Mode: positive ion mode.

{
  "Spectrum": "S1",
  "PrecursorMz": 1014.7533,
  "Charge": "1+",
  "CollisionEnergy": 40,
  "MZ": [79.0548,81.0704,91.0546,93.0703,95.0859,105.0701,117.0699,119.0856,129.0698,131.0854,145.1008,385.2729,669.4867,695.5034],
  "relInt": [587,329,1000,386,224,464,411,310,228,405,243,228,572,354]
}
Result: Best ion formula, uncertain: C67H100NO6+. tR 14.7 min.
Annotated peaks: 695.5034 = C47H67O4+ | 669.4867 = C45H65O4+ | 385.2729 = C25H37O3+ | 145.1008 = C11H13+ | 131.0854 = C10H11+ | 129.0698 = C10H9+ | 119.0856 = C9H11+ | 117.0699 = C9H9+ | 105.0701 = C8H9+ | 95.0859 = C7H11+ | 93.0703 = C7H9+ | 91.0546 = C7H7+ | 81.0704 = C6H9+ | 79.0548 = C6H7+

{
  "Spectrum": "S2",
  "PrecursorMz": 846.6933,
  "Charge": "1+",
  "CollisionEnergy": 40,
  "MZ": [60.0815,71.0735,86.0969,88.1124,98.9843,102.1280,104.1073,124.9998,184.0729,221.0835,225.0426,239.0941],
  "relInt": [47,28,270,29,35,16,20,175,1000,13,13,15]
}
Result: [M+H]+ of PC 40:0, C48H96NO8P (rule-based lipid annotation). tR 14.7 min.
Annotated peaks: 184.0729 = C5H15NO4P+ | 124.9998 = C2H6O4P+ | 86.0969 = C5H12N+ | 60.0815 = C3H10N+

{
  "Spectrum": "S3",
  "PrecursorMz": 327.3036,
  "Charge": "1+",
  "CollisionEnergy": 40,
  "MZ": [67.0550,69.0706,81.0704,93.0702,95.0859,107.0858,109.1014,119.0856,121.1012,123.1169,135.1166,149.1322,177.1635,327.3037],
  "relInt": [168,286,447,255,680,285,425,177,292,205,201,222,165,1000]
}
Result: The ion is C24H39+. tR 14.8 min.
Annotated peaks: 327.3037 = C24H39+ (precursor) | 177.1635 = C13H21+ | 149.1322 = C11H17+ | 135.1166 = C10H15+ | 123.1169 = C9H15+ | 121.1012 = C9H13+ | 119.0856 = C9H11+ | 109.1014 = C8H13+ | 107.0858 = C8H11+ | 95.0859 = C7H11+ | 93.0702 = C7H9+ | 81.0704 = C6H9+ | 69.0706 = C5H9+ | 67.0550 = C5H7+

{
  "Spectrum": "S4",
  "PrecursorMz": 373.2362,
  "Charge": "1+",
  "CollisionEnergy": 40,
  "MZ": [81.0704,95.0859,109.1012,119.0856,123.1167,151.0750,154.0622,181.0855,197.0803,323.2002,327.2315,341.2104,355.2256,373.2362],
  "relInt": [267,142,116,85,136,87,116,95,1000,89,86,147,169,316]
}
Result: The ion is C23H33O4+. tR 14.8 min.
Annotated peaks: 373.2362 = C23H33O4+ (precursor) | 341.2104 = C22H29O3+ | 327.2315 = C22H31O2+ | 323.2002 = C22H27O2+ | 197.0803 = C10H13O4+ | 181.0855 = C10H13O3+ | 154.0622 = C8H10O3+• | 151.0750 = C9H11O2+ | 123.1167 = C9H15+ | 119.0856 = C9H11+ | 109.1012 = C8H13+ | 95.0859 = C7H11+ | 81.0704 = C6H9+

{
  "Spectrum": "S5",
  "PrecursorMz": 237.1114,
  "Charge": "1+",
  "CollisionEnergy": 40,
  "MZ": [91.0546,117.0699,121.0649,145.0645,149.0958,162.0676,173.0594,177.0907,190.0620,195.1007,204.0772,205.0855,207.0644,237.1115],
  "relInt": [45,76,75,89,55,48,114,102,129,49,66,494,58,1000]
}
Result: The ion is C13H17O4+. tR 14.8 min.
Annotated peaks: 237.1115 = C13H17O4+ (precursor) | 205.0855 = C12H13O3+ | 190.0620 = C11H10O3+• | 177.0907 = C11H13O2+ | 173.0594 = C11H9O2+ | 149.0958 = C10H13O+ | 145.0645 = C10H9O+ | 121.0649 = C8H9O+ | 117.0699 = C9H9+ | 91.0546 = C7H7+

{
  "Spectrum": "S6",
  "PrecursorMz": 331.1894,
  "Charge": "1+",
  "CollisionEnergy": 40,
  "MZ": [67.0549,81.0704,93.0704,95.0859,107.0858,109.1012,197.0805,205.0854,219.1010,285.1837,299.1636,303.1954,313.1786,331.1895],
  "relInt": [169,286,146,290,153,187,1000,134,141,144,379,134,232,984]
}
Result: The ion is C20H27O4+. tR 14.8 min.
Annotated peaks: 331.1895 = C20H27O4+ (precursor) | 303.1954 = C19H27O3+ | 299.1636 = C19H23O3+ | 219.1010 = C13H15O3+ | 205.0854 = C12H13O3+ | 197.0805 = C10H13O4+ | 109.1012 = C8H13+ | 107.0858 = C8H11+ | 95.0859 = C7H11+ | 93.0704 = C7H9+ | 81.0704 = C6H9+ | 67.0549 = C5H7+

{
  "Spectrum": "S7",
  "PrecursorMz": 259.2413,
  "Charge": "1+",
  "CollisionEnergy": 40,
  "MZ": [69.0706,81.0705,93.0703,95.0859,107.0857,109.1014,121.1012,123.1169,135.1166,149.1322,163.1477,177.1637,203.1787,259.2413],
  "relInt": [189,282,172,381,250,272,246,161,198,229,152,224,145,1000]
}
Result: The ion is C19H31+. tR 14.8 min.
Annotated peaks: 259.2413 = C19H31+ (precursor) | 177.1637 = C13H21+ | 163.1477 = C12H19+ | 149.1322 = C11H17+ | 135.1166 = C10H15+ | 123.1169 = C9H15+ | 121.1012 = C9H13+ | 109.1014 = C8H13+ | 107.0857 = C8H11+ | 95.0859 = C7H11+ | 93.0703 = C7H9+ | 81.0705 = C6H9+ | 69.0706 = C5H9+

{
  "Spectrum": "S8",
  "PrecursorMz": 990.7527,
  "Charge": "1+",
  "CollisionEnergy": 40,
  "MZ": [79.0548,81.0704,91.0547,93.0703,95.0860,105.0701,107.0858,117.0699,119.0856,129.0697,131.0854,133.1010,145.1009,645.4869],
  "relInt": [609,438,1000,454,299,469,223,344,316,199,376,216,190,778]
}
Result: Ion C65H100NO6+, likely [M+NH4]+ of C65H96O6; structure open. tR 14.9 min.
Annotated peaks: 645.4869 = C43H65O4+ | 145.1009 = C11H13+ | 133.1010 = C10H13+ | 131.0854 = C10H11+ | 129.0697 = C10H9+ | 119.0856 = C9H11+ | 117.0699 = C9H9+ | 107.0858 = C8H11+ | 105.0701 = C8H9+ | 95.0860 = C7H11+ | 93.0703 = C7H9+ | 91.0547 = C7H7+ | 81.0704 = C6H9+ | 79.0548 = C6H7+

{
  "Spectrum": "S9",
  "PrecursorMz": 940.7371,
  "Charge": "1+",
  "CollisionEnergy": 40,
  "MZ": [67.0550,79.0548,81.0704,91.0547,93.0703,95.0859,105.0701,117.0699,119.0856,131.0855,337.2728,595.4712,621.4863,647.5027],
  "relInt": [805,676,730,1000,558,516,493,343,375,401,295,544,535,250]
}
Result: Level 3: TG 58:12 | C61H94O6 | [M+NH4]+. tR 14.9 min.
Annotated peaks: 647.5027 = C43H67O4+ | 621.4863 = C41H65O4+ | 595.4712 = C39H63O4+ | 337.2728 = C21H37O3+ | 131.0855 = C10H11+ | 119.0856 = C9H11+ | 117.0699 = C9H9+ | 105.0701 = C8H9+ | 95.0859 = C7H11+ | 93.0703 = C7H9+ | 91.0547 = C7H7+ | 81.0704 = C6H9+ | 79.0548 = C6H7+ | 67.0550 = C5H7+

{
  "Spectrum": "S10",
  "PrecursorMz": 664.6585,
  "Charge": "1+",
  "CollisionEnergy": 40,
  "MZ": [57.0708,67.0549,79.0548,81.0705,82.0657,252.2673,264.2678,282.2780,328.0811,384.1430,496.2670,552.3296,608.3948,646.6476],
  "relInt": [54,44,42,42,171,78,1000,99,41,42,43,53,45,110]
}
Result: Fragments are those of a ceramide. Mass fits Cer 18:1;O2/25:0, C43H85NO3, as [M+H]+. Double-bond positions are not determined. tR 14.9 min.
Annotated peaks: 82.0657 = C5H8N+ | 81.0705 = C6H9+ | 79.0548 = C6H7+ | 67.0549 = C5H7+ | 57.0708 = C4H9+

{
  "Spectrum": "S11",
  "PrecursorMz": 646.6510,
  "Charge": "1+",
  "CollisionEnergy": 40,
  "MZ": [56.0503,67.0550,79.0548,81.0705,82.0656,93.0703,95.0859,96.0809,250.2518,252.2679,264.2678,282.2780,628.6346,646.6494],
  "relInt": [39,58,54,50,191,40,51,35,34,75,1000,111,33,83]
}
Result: ceramide; Cer 18:1;O2/25:0; C43H85NO3; [M+H-H2O]+. tR 14.9 min.
Annotated peaks: 646.6494 = C43H84NO2+ (precursor) | 252.2679 = C17H34N+ | 95.0859 = C7H11+ | 82.0656 = C5H8N+ | 81.0705 = C6H9+ | 79.0548 = C6H7+ | 67.0550 = C5H7+

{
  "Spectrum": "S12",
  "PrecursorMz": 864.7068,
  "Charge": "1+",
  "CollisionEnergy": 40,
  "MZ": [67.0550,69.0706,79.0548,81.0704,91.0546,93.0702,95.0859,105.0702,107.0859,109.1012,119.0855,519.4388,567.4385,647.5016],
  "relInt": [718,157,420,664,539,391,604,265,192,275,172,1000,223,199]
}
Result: [M+NH4]+ of TG 52:8, C55H90O6 (rule-based lipid annotation). tR 14.9 min.
Annotated peaks: 647.5016 = C43H67O4+ | 119.0855 = C9H11+ | 109.1012 = C8H13+ | 107.0859 = C8H11+ | 105.0702 = C8H9+ | 95.0859 = C7H11+ | 93.0702 = C7H9+ | 91.0546 = C7H7+ | 81.0704 = C6H9+ | 79.0548 = C6H7+ | 69.0706 = C5H9+ | 67.0550 = C5H7+

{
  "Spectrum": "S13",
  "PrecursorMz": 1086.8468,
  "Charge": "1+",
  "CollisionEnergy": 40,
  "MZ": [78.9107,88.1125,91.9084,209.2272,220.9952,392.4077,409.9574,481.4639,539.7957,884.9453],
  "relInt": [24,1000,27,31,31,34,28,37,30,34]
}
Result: Not annotated. tR 14.9 min.

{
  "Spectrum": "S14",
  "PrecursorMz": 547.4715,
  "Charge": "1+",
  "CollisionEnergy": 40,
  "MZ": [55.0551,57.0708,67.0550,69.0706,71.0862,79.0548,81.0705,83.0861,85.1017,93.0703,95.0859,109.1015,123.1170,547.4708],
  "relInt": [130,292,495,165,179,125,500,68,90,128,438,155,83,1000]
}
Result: The ion is C35H63O4+. Likely class: Glycerolipids. tR 14.9 min.
Annotated peaks: 547.4708 = C35H63O4+ (precursor) | 123.1170 = C9H15+ | 109.1015 = C8H13+ | 95.0859 = C7H11+ | 93.0703 = C7H9+ | 85.1017 = C6H13+ | 83.0861 = C6H11+ | 81.0705 = C6H9+ | 79.0548 = C6H7+ | 71.0862 = C5H11+ | 69.0706 = C5H9+ | 67.0550 = C5H7+ | 57.0708 = C4H9+ | 55.0551 = C4H7+

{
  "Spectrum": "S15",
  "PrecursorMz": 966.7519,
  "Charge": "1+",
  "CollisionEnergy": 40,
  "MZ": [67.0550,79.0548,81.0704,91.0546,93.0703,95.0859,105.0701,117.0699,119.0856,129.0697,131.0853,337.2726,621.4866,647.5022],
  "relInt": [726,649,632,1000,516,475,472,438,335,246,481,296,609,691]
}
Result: triacylglycerol; TG 60:13; C63H96O6; [M+NH4]+. tR 15.0 min.
Annotated peaks: 647.5022 = C43H67O4+ | 621.4866 = C41H65O4+ | 131.0853 = C10H11+ | 129.0697 = C10H9+ | 119.0856 = C9H11+ | 117.0699 = C9H9+ | 105.0701 = C8H9+ | 95.0859 = C7H11+ | 93.0703 = C7H9+ | 91.0546 = C7H7+ | 81.0704 = C6H9+ | 79.0548 = C6H7+ | 67.0550 = C5H7+

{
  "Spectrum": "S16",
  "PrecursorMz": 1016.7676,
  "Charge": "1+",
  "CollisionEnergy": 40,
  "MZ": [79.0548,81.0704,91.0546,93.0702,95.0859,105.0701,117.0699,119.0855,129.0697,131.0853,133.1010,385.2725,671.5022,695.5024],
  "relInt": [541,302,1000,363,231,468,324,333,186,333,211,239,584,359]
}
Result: Ion C67H102NO6+, likely [M+NH4]+ of C67H98O6; structure open. tR 15.0 min.
Annotated peaks: 695.5024 = C47H67O4+ | 671.5022 = C45H67O4+ | 133.1010 = C10H13+ | 131.0853 = C10H11+ | 129.0697 = C10H9+ | 119.0855 = C9H11+ | 117.0699 = C9H9+ | 105.0701 = C8H9+ | 95.0859 = C7H11+ | 93.0702 = C7H9+ | 91.0546 = C7H7+ | 81.0704 = C6H9+ | 79.0548 = C6H7+

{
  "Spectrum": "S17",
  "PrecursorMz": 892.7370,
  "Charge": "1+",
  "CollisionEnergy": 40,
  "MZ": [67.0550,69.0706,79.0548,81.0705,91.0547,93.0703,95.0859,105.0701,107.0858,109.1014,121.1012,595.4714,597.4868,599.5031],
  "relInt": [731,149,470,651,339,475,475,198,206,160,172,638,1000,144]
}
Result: triacylglycerol; TG 54:8; C57H94O6; [M+NH4]+. tR 15.1 min.
Annotated peaks: 599.5031 = C39H67O4+ | 597.4868 = C39H65O4+ | 595.4714 = C39H63O4+ | 121.1012 = C9H13+ | 109.1014 = C8H13+ | 107.0858 = C8H11+ | 105.0701 = C8H9+ | 95.0859 = C7H11+ | 93.0703 = C7H9+ | 91.0547 = C7H7+ | 81.0705 = C6H9+ | 79.0548 = C6H7+ | 69.0706 = C5H9+ | 67.0550 = C5H7+

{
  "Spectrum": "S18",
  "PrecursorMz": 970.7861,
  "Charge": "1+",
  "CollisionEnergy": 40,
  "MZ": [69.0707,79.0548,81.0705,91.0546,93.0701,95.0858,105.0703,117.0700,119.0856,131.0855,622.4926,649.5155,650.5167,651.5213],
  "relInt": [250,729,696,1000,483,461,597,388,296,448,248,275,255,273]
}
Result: The ion is C63H104NO6+. tR 15.1 min.
Annotated peaks: 651.5213 = C42H69NO4+• | 650.5167 = C42H68NO4+ | 131.0855 = C10H11+ | 119.0856 = C9H11+ | 117.0700 = C9H9+ | 105.0703 = C8H9+ | 95.0858 = C7H11+ | 93.0701 = C7H9+ | 91.0546 = C7H7+ | 81.0705 = C6H9+ | 79.0548 = C6H7+ | 69.0707 = C5H9+

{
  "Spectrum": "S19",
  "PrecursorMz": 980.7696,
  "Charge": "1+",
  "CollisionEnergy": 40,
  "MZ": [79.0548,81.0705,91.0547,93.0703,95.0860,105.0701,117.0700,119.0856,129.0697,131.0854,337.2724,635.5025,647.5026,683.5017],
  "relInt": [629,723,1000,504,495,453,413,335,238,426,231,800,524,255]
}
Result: The ion is C64H102NO6+. Likely class: Glycerolipids. tR 15.1 min.
Annotated peaks: 683.5017 = C46H67O4+ | 647.5026 = C43H67O4+ | 635.5025 = C42H67O4+ | 131.0854 = C10H11+ | 129.0697 = C10H9+ | 119.0856 = C9H11+ | 117.0700 = C9H9+ | 105.0701 = C8H9+ | 95.0860 = C7H11+ | 93.0703 = C7H9+ | 91.0547 = C7H7+ | 81.0705 = C6H9+ | 79.0548 = C6H7+

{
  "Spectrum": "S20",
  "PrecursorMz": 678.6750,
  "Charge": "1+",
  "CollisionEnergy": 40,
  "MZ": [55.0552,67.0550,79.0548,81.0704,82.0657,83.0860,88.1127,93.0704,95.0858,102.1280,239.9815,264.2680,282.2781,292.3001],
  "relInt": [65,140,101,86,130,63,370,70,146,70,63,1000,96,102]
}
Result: Fragments are those of a ceramide. Mass fits Cer 18:1;O2/26:0, C44H87NO3, as [M+H]+. tR 15.1 min.
Annotated peaks: 292.3001 = C20H38N+ | 264.2680 = C18H34N+ | 102.1280 = C6H16N+ | 95.0858 = C7H11+ | 93.0704 = C7H9+ | 88.1127 = C5H14N+ | 83.0860 = C6H11+ | 82.0657 = C5H8N+ | 81.0704 = C6H9+ | 79.0548 = C6H7+ | 67.0550 = C5H7+ | 55.0552 = C4H7+

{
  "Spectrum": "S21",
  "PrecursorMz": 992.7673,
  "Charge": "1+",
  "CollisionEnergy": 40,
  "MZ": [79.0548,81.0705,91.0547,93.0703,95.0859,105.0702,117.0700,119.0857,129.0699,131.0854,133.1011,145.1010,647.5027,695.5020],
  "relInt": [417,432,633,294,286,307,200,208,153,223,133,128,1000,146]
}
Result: Level 3: TG 62:14 | C65H98O6 | [M+NH4]+. Only the total of carbons and double bonds is known. tR 15.1 min.
Annotated peaks: 695.5020 = C47H67O4+ | 647.5027 = C43H67O4+ | 145.1010 = C11H13+ | 133.1011 = C10H13+ | 131.0854 = C10H11+ | 129.0699 = C10H9+ | 119.0857 = C9H11+ | 117.0700 = C9H9+ | 105.0702 = C8H9+ | 95.0859 = C7H11+ | 93.0703 = C7H9+ | 91.0547 = C7H7+ | 81.0705 = C6H9+ | 79.0548 = C6H7+

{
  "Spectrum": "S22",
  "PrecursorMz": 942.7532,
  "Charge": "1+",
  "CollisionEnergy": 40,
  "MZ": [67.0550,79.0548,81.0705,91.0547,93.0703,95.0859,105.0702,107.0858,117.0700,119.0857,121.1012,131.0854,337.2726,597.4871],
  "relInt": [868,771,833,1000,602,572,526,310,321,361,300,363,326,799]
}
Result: [M+NH4]+ of TG 58:11, C61H96O6 (rule-based lipid annotation). tR 15.1 min.
Annotated peaks: 597.4871 = C39H65O4+ | 131.0854 = C10H11+ | 121.1012 = C9H13+ | 119.0857 = C9H11+ | 117.0700 = C9H9+ | 107.0858 = C8H11+ | 105.0702 = C8H9+ | 95.0859 = C7H11+ | 93.0703 = C7H9+ | 91.0547 = C7H7+ | 81.0705 = C6H9+ | 79.0548 = C6H7+ | 67.0550 = C5H7+

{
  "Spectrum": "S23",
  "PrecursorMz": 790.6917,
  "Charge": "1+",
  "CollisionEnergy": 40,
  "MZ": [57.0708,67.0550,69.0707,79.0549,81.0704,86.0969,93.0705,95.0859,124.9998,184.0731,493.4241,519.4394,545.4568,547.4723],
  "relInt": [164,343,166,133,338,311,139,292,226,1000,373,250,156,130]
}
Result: The ion is best explained as C49H92NO6+. tR 15.2 min.
Annotated peaks: 547.4723 = C35H63O4+ | 545.4568 = C35H61O4+ | 519.4394 = C33H59O4+ | 493.4241 = C31H57O4+ | 184.0731 = C9H12O4+• | 95.0859 = C7H11+ | 93.0705 = C7H9+ | 86.0969 = C5H12N+ | 81.0704 = C6H9+ | 79.0549 = C6H7+ | 69.0707 = C5H9+ | 67.0550 = C5H7+ | 57.0708 = C4H9+

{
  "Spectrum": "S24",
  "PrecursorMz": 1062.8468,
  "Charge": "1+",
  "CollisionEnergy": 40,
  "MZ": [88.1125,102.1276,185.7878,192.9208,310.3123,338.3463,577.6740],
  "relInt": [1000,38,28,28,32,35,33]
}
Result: Unknown. tR 15.2 min.

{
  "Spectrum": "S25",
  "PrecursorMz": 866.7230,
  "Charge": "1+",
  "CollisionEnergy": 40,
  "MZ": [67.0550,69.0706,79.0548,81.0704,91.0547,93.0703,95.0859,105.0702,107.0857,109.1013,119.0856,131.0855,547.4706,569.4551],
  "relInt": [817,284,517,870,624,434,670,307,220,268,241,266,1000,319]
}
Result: Lipid: TG 52:7 (C55H92O6, [M+NH4]+). tR 15.2 min.
Annotated peaks: 569.4551 = C37H61O4+ | 547.4706 = C35H63O4+ | 131.0855 = C10H11+ | 119.0856 = C9H11+ | 109.1013 = C8H13+ | 107.0857 = C8H11+ | 105.0702 = C8H9+ | 95.0859 = C7H11+ | 93.0703 = C7H9+ | 91.0547 = C7H7+ | 81.0704 = C6H9+ | 79.0548 = C6H7+ | 69.0706 = C5H9+ | 67.0550 = C5H7+

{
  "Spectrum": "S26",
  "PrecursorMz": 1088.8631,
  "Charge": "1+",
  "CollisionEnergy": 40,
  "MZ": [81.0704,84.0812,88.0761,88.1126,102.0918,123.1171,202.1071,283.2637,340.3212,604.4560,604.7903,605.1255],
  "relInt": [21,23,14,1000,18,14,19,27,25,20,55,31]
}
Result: Unknown. tR 15.2 min.

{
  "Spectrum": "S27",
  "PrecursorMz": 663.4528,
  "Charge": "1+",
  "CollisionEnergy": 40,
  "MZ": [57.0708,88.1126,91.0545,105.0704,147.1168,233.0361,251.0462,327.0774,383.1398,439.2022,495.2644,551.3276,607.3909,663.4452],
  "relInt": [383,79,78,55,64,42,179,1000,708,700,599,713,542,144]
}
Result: No annotation. tR 15.2 min.

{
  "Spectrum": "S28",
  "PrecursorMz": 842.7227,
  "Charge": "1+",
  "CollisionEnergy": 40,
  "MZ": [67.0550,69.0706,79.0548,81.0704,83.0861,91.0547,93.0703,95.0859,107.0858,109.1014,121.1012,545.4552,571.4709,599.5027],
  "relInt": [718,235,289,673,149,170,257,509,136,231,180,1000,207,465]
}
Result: Lipid: TG 50:5 (C53H92O6, [M+NH4]+). tR 15.2 min.
Annotated peaks: 599.5027 = C39H67O4+ | 571.4709 = C37H63O4+ | 545.4552 = C35H61O4+ | 121.1012 = C9H13+ | 109.1014 = C8H13+ | 107.0858 = C8H11+ | 95.0859 = C7H11+ | 93.0703 = C7H9+ | 91.0547 = C7H7+ | 83.0861 = C6H11+ | 81.0704 = C6H9+ | 79.0548 = C6H7+ | 69.0706 = C5H9+ | 67.0550 = C5H7+

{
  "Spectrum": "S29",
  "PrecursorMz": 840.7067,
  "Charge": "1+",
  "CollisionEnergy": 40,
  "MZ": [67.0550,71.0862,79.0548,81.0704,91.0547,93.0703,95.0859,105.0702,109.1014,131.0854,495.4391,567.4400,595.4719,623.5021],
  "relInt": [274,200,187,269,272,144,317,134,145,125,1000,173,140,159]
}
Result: Level 3: TG 50:6 | C53H90O6 | [M+NH4]+. tR 15.2 min.
Annotated peaks: 623.5021 = C41H67O4+ | 595.4719 = C39H63O4+ | 567.4400 = C37H59O4+ | 131.0854 = C10H11+ | 109.1014 = C8H13+ | 105.0702 = C8H9+ | 95.0859 = C7H11+ | 93.0703 = C7H9+ | 91.0547 = C7H7+ | 81.0704 = C6H9+ | 79.0548 = C6H7+ | 71.0862 = C5H11+ | 67.0550 = C5H7+

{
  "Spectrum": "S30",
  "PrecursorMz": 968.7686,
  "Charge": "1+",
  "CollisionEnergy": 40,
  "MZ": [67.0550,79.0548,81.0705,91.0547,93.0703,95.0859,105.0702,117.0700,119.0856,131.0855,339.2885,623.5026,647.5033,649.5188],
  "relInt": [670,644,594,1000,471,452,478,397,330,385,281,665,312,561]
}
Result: Lipid: TG 60:12 (C63H98O6, [M+NH4]+). tR 15.3 min.
Annotated peaks: 649.5188 = C43H69O4+ | 647.5033 = C43H67O4+ | 623.5026 = C41H67O4+ | 339.2885 = C21H39O3+ | 131.0855 = C10H11+ | 119.0856 = C9H11+ | 117.0700 = C9H9+ | 105.0702 = C8H9+ | 95.0859 = C7H11+ | 93.0703 = C7H9+ | 91.0547 = C7H7+ | 81.0705 = C6H9+ | 79.0548 = C6H7+ | 67.0550 = C5H7+

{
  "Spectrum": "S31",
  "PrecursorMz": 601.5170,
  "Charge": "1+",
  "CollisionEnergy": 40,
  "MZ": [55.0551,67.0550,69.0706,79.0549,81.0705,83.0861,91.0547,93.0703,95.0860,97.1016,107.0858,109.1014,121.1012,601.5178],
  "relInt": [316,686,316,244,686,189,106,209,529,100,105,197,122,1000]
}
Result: Ion C39H69O4+, likely [M+H-H2O]+ of C39H70O5; structure open. tR 15.3 min.
Annotated peaks: 601.5178 = C39H69O4+ (precursor) | 121.1012 = C9H13+ | 109.1014 = C8H13+ | 107.0858 = C8H11+ | 97.1016 = C7H13+ | 95.0860 = C7H11+ | 93.0703 = C7H9+ | 91.0547 = C7H7+ | 83.0861 = C6H11+ | 81.0705 = C6H9+ | 79.0549 = C6H7+ | 69.0706 = C5H9+ | 67.0550 = C5H7+ | 55.0551 = C4H7+

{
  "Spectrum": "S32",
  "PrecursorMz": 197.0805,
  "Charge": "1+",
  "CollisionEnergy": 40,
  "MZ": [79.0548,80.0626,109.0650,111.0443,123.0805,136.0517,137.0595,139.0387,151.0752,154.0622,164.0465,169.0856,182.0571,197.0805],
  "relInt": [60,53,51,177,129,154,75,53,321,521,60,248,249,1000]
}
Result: The ion is C10H13O4+. tR 15.4 min.
Annotated peaks: 197.0805 = C10H13O4+ (precursor) | 182.0571 = C9H10O4+• | 169.0856 = C9H13O3+ | 164.0465 = C9H8O3+• | 154.0622 = C8H10O3+• | 151.0752 = C9H11O2+ | 139.0387 = C7H7O3+ | 137.0595 = C8H9O2+ | 136.0517 = C8H8O2+• | 123.0805 = C8H11O+ | 111.0443 = C6H7O2+ | 109.0650 = C7H9O+ | 79.0548 = C6H7+

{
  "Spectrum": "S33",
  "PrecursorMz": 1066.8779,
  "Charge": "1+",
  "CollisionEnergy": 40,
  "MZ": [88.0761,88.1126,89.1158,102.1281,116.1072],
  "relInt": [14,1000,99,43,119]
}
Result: No annotation. tR 15.4 min.

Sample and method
Species: Mus musculus
Acquired on: Thermo Q Exactive Plus Orbitrap
Sample: treatment: sham surgery (control); genotype: Fgf21 floxed control (wild type); time: 3 days post-surgery; method: positive ion mode, reversed phase C18; material: heart; surgery: Sham
Dataset: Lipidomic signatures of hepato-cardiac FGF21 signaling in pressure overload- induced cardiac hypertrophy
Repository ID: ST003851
